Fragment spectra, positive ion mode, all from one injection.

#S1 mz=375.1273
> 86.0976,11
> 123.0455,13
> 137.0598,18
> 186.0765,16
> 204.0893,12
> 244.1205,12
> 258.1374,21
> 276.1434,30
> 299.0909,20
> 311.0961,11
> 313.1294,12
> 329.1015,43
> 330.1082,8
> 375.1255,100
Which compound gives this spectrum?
No confident match or formula. Observed at 1.2 min.

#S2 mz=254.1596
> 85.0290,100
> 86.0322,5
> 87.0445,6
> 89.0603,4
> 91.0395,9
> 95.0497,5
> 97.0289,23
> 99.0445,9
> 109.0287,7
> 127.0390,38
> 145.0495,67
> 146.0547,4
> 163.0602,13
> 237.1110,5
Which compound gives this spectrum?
Likely formula C10H20O6 ([M+NH4]+, ion C10H24NO6+). Estimated probability 0.96. Observed at 1.3 min.
Annotated peaks: 85.0290: C4H5O2+ (C6H19NO4 lost); 87.0445: C4H7O2+ (C6H17NO4 lost); 89.0603: C4H9O2+ (C6H15NO4 lost); 91.0395: C3H7O3+ (C7H17NO3 lost); 95.0497: C6H7O+ (C4H17NO5 lost); 97.0289: C5H5O2+ (C5H19NO4 lost); 99.0445: C5H7O2+ (C5H17NO4 lost); 109.0287: C6H5O2+ (C4H19NO4 lost); 127.0390: C6H7O3+ (C4H17NO3 lost)
Ranked candidates for C10H20O6 [M+NH4]+: 29% Butyl-a-glucopyranoside, CCCCOC1OC(CO)C(O)C(O)C1O; 9% 2-butan-2-yloxy-6-(hydroxymethyl)oxane-3,4,5-triol, CCC(C)OC1OC(CO)C(O)C(O)C1O; 7% 2-(hydroxymethyl)-6-(2-methylpropoxy)oxane-3,4,5-triol, CC(C)COC1OC(CO)C(O)C(O)C1O; 3% n-butyl-beta-d-fructopyranoside, CCCCOC1(CO)OCC(O)C(O)C1O; 52% none of these

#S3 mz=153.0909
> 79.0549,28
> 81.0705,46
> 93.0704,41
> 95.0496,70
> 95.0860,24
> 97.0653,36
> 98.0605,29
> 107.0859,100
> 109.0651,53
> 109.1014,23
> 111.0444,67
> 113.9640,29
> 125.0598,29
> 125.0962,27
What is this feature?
Composition C9H13O2+; not identified further. Estimated probability 1.00. Observed at 1.3 min.
Annotated peaks: 79.0549: C6H7+ (C3H6O2 lost); 81.0705: C6H9+ (C3H4O2 lost); 93.0704: C7H9+ (C2H4O2 lost); 95.0496: C6H7O+ (C3H6O lost); 95.0860: C7H11+ (C2H2O2 lost); 97.0653: C6H9O+ (C3H4O lost); 107.0859: C8H11+ (CH2O2 lost); 109.0651: C7H9O+ (C2H4O lost); 109.1014: C8H13+ (CO2 lost); 111.0444: C6H7O2+ (C3H6 lost); 125.0598: C7H9O2+ (C2H4 lost); 125.0962: C8H13O+ (CO lost)

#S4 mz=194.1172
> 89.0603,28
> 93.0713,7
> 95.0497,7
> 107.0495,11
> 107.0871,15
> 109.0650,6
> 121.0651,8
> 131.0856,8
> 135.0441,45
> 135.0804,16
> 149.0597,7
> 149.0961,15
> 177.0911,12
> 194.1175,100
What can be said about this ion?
Composition C11H16NO2+; not identified further. Estimated probability 1.00. Observed at 1.4 min.
Annotated peaks: 95.0497: C6H7O+ (C5H9NO lost); 107.0495: C7H7O+ (C4H9NO lost); 109.0650: C7H9O+ (C4H7NO lost); 121.0651: C8H9O+ (C3H7NO lost); 131.0856: C10H11+ (CH5NO2 lost); 135.0441: C8H7O2+ (C3H9N lost); 135.0804: C9H11O+ (C2H5NO lost); 149.0597: C9H9O2+ (C2H7N lost); 149.0961: C10H13O+ (CH3NO lost); 177.0911: C11H13O2+ (NH3 lost); 194.1175: C11H16NO2+ (precursor)

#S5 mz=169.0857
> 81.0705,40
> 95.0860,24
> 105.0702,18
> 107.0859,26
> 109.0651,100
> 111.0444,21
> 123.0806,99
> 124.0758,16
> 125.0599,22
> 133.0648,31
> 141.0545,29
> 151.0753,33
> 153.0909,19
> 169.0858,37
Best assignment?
Composition C9H13O3+; not identified further. Estimated probability 1.00. Observed at 1.2 min.
Annotated peaks: 81.0705: C6H9+ (C3H4O3 lost); 95.0860: C7H11+ (C2H2O3 lost); 105.0702: C8H9+ (CH2O2 + H2O lost); 107.0859: C8H11+ (CH2O3 lost); 109.0651: C7H9O+ (C2H4O2 lost); 111.0444: C6H7O2+ (C3H6O lost); 125.0599: C7H9O2+ (C2H4O lost); 133.0648: C9H9O+ (2 H2O lost); 141.0545: C7H9O3+ (C2H4 lost); 151.0753: C9H11O2+ (H2O lost); 169.0858: C9H13O3+ (precursor)

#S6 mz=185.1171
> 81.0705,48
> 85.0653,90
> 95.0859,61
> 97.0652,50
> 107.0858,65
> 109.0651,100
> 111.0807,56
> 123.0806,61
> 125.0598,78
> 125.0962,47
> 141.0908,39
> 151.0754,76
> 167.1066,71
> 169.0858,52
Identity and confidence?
Likely formula C10H16O3 ([M+H]+, ion C10H17O3+). Estimated probability 0.94. Observed at 1.3 min.
Annotated peaks: 81.0705: C6H9+ (C4H8O3 lost); 85.0653: C5H9O+ (C5H8O2 lost); 95.0859: C7H11+ (C3H6O3 lost); 97.0652: C6H9O+ (C4H8O2 lost); 107.0858: C8H11+ (C2H6O3 lost); 109.0651: C7H9O+ (C3H8O2 lost); 111.0807: C7H11O+ (C3H6O2 lost); 125.0598: C7H9O2+ (C3H8O lost); 125.0962: C8H13O+ (C2H4O2 lost); 141.0908: C8H13O2+ (C2H4O lost); 151.0754: C9H11O2+ (CH6O lost); 167.1066: C10H15O2+ (H2O lost); 169.0858: C9H13O3+ (CH4 lost)

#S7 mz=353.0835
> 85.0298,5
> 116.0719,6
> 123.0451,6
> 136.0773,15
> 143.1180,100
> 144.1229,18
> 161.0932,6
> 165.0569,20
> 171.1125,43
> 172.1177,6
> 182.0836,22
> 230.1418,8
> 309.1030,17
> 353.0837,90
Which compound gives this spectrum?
Unassigned. Observed at 1.4 min.

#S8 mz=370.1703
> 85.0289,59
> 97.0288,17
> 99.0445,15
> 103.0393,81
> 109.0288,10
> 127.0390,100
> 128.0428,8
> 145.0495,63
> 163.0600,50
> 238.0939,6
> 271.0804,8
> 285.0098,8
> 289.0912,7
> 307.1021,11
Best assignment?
Likely formula C14H24O10 ([M+NH4]+, ion C14H28NO10+). Likely class: Saccharolipids. Estimated probability 0.99. Observed at 1.2 min.
Annotated peaks: 85.0289: C4H5O2+; 97.0288: C5H5O2+; 99.0445: C5H7O2+; 103.0393: C4H7O3+; 109.0288: C6H5O2+; 127.0390: C6H7O3+; 145.0495: C6H9O4+; 163.0600: C6H11O5+; 289.0912: C12H17O8+ (C2H11NO2 lost); 307.1021: C12H19O9+ (C2H9NO lost)
Ranked candidates for C14H24O10 [M+NH4]+: 23% CCOC1OC(COC(=O)CC(C)(O)CC(=O)O)C(O)C(O)C1O; 7% CCOC1OC(CO)C(OC(=O)CC(C)(O)CC(=O)O)C(O)C1O; 70% none of these

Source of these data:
Listed for the study as a whole: Homo sapiens, environmental samples
MS platform: Orbitrap (Q-Exactive)
Preparation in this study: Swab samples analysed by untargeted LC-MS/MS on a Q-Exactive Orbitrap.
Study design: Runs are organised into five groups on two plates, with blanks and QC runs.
Material: swab
